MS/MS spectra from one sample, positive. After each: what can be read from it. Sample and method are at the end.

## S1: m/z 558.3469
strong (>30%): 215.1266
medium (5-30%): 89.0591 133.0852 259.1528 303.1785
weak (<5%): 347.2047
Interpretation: Ion C25H52NO12+, likely [M+NH4]+ of C25H48O12; structure open. Retention time: 5.9 min.
Fragment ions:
- 89.0591 C4H9O2+
- 133.0852 C6H13O3+
- 215.1266 C11H19O4+
- 259.1528 C13H23O5+
- 303.1785 C15H27O6+
Structure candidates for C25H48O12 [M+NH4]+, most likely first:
- 0.13 O=C(O)CCCCCCCC(=O)OCCOCCOCCOCCOCCOCCOCCOCCO (in silico)
- 0.09 O=C(CCCCCCCC(=O)OCCOCCOCCOCCO)OCCOCCOCCOCCO (in silico)
- 0.78 something else

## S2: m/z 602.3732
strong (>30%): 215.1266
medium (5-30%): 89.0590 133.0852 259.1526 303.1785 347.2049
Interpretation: Ion C27H56NO13+, likely [M+NH4]+ of C27H52O13; structure open. Retention time: 6.0 min.
Fragment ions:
- 89.0590 C4H9O2+
- 133.0852 C6H13O3+
- 215.1266 C11H19O4+
- 259.1526 C13H23O5+
- 303.1785 C15H27O6+
Structure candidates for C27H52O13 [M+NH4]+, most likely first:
- 0.15 O=C(O)CCCCCCCC(=O)OCCOCCOCCOCCOCCOCCOCCOCCOCCO (in silico)
- 0.07 O=C(CCCCCCCC(=O)OCCOCCOCCOCCOCCO)OCCOCCOCCOCCO (in silico)
- 0.78 something else

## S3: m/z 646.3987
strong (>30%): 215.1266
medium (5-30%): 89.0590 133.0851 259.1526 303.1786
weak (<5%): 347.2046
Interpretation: Ion C29H60NO14+, likely [M+NH4]+ of C29H56O14; structure open. Retention time: 6.1 min.
Fragment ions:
- 89.0590 C4H9O2+
- 133.0851 C6H13O3+
- 215.1266 C11H19O4+
- 259.1526 C13H23O5+
- 303.1786 C15H27O6+
- 347.2046 C17H31O7+
Structure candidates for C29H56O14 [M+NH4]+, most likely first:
- 0.16 O=C(O)CCCCCCCC(=O)OCCOCCOCCOCCOCCOCCOCCOCCOCCOCCO (in silico)
- 0.84 something else

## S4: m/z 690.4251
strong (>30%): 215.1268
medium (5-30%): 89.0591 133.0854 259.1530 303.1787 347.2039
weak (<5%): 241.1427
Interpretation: Ion C31H64NO15+, likely [M+NH4]+ of C31H60O15; structure open. Retention time: 6.1 min.
Fragment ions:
- 89.0591 C4H9O2+
- 133.0854 C6H13O3+
- 215.1268 C11H19O4+
- 241.1427 C13H21O4+
- 259.1530 C13H23O5+
- 303.1787 C15H27O6+
- 347.2039 C17H31O7+
Structure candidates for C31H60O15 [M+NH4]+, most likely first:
- 0.20 O=C(O)CCCCCCCC(=O)OCCOCCOCCOCCOCCOCCOCCOCCOCCOCCOCCO (in silico)
- 0.80 something else

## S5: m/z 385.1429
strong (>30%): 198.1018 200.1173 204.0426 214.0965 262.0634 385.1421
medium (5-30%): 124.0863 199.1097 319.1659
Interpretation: Ion C18H21N6O2S+, likely [M+H]+ of C18H20N6O2S; structure open. Class: Benzene and substituted derivatives. Retention time: 6.3 min.
Fragment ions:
- 124.0863 C6H10N3+
- 200.1173 C12H14N3+ (C6H7N3O2S lost)
- 214.0965 C12H12N3O+ (C6H9N3OS lost)
- 262.0634 C12H12N3O2S+ (C6H9N3 lost)
- 319.1659 C18H19N6+ (H2O2S lost)
- 385.1421 C18H21N6O2S+ precursor
Structure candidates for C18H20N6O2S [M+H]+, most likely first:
- 0.23 Cc1cc(C)nc(Nc2ccc(S(=O)(=O)Nc3nc(C)cc(C)n3)cc2)n1 (in silico)
- 0.77 something else

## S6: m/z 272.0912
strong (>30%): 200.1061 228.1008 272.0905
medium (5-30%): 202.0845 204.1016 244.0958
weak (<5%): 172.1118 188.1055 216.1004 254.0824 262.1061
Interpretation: Ion formula C15H14NO4+; adduct and structure open. Retention time: 6.5 min.
Fragment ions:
- 172.1118 C12H14N+ (C3O4 lost)
- 188.1055 C12H14NO+ (C3O3 lost)
- 200.1061 C13H14NO+ (C2O3 lost)
- 202.0845 C12H12NO2+ (C3H2O2 lost)
- 216.1004 C13H14NO2+ (C2O2 lost)
- 228.1008 C14H14NO2+ (CO2 lost)
- 244.0958 C14H14NO3+ (CO lost)
- 272.0905 C15H14NO4+ precursor

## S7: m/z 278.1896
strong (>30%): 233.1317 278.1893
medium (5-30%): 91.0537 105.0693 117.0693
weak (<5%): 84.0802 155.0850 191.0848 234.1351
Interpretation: Level 2: Amitriptyline | C20H23N | [M+H]+ | C(CC=C1c2ccccc2CCc2ccccc21)N(C)C. Compound class: Dibenzocycloheptenes. Retention time: 6.5 min.
Fragment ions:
- 84.0802 C5H10N+ (C15H14 lost)
- 91.0537 C7H7+ benzyl/tropylium
- 105.0693 C8H9+ (C12H15N lost)
- 117.0693 C9H9+ (C11H15N lost)
- 155.0850 C12H11+ (C8H13N lost)
- 191.0848 C15H11+ (C5H13N lost)
- 233.1317 C18H17+ (C2H7N lost)
- 278.1893 C20H24N+ precursor

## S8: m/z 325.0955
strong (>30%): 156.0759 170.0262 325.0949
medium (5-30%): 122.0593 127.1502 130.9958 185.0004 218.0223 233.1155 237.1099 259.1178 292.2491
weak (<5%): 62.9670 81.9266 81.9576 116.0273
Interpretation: Ion C13H17N4O4S+, likely [M+H]+ of C13H16N4O4S; structure open. Class: Benzene and substituted derivatives. Retention time: 6.6 min.
Fragment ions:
- 116.0273 C3H6N3S+
- 122.0593 C7H8NO+
- 156.0759 C6H10N3O2+ (C7H7NO2S lost)
- 170.0262 C7H8NO2S+ (C6H9N3O2 lost)
- 185.0004 C6H5N2O3S+ (C7H12N2O lost)
- 218.0223 C6H8N3O4S+ (C7H9N lost)
- 237.1099 C11H15N3O3+•
- 259.1178 C13H15N4O2+ (H2O2S lost)
- 325.0949 C13H17N4O4S+ precursor
Structure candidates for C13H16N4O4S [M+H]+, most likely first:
- 0.15 CNc1ccc(S(=O)(=O)Nc2cc(OC)nc(OC)n2)cc1 (in silico)
- 0.85 something else

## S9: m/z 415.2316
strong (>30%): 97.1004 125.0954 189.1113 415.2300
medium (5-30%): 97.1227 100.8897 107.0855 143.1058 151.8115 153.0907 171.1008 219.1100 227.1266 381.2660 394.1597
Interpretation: Ion formula C21H35O8+; adduct and structure open. Retention time: 6.9 min.
Fragment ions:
- 97.1004 C7H13+
- 107.0855 C8H11+
- 125.0954 C8H13O+
- 143.1058 C8H15O2+
- 153.0907 C9H13O2+
- 171.1008 C9H15O3+
- 189.1113 C9H17O4+
- 227.1266 C12H19O4+ (C9H16O4 lost)
- 415.2300 C21H35O8+ precursor

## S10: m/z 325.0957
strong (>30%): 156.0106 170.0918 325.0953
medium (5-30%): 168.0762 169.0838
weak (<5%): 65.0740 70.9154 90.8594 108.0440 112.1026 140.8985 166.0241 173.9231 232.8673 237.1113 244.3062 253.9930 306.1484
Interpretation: Ion C13H17N4O4S+, likely [M+H]+ of C13H16N4O4S; structure open. Class: Benzene and substituted derivatives. Retention time: 7.3 min.
Fragment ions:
- 108.0440 C6H6NO+
- 156.0106 C6H6NO2S+ (C7H11N3O2 lost)
- 166.0241 C6H4N3O3+ (C7H13NOS lost)
- 168.0762 C7H10N3O2+ (C6H7NO2S lost)
- 169.0838 C7H11N3O2+•
- 170.0918 C7H12N3O2+ (C6H5NO2S lost)
- 325.0953 C13H17N4O4S+ precursor
Structure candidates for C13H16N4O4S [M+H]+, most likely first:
- 0.13 COc1cc(N(C)S(=O)(=O)c2ccc(N)cc2)nc(OC)n1
- 0.06 COCc1nc(NS(=O)(=O)c2ccc(N)cc2)cc(OC)n1
- 0.03 COc1nc(C)nc(NS(=O)(=O)c2ccc(N)cc2)c1OC (in silico)
- 0.78 something else

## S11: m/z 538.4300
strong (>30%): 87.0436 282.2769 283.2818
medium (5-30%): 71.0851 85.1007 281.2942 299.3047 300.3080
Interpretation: Ion formula C28H60NO8+; adduct and structure open. Retention time: 10.8 min.
Fragment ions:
- 71.0851 C5H11+
- 85.1007 C6H13+
- 87.0436 C4H7O2+
- 282.2769 C18H36NO+

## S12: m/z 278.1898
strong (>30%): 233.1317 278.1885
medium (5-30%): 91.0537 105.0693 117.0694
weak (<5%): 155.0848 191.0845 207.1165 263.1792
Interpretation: Level 2: Amitriptyline | C20H23N | [M+H]+ | CN(C)CCC=C1c2ccccc2CCc2ccccc21. (Benzenoids > Dibenzocycloheptenes). Retention time: 11.4 min.
Fragment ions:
- 91.0537 C7H7+ benzyl/tropylium
- 105.0693 C8H9+ (C12H15N lost)
- 117.0694 C9H9+ (C11H15N lost)
- 155.0848 C12H11+ (C8H13N lost)
- 191.0845 C15H11+ (C5H13N lost)
- 233.1317 C18H17+ (C2H7N lost)
- 278.1885 C20H24N+ precursor

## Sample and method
MS platform: Q Exactive
Run type: standard
Dataset: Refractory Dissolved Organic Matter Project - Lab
Tags: dissolved organic matter
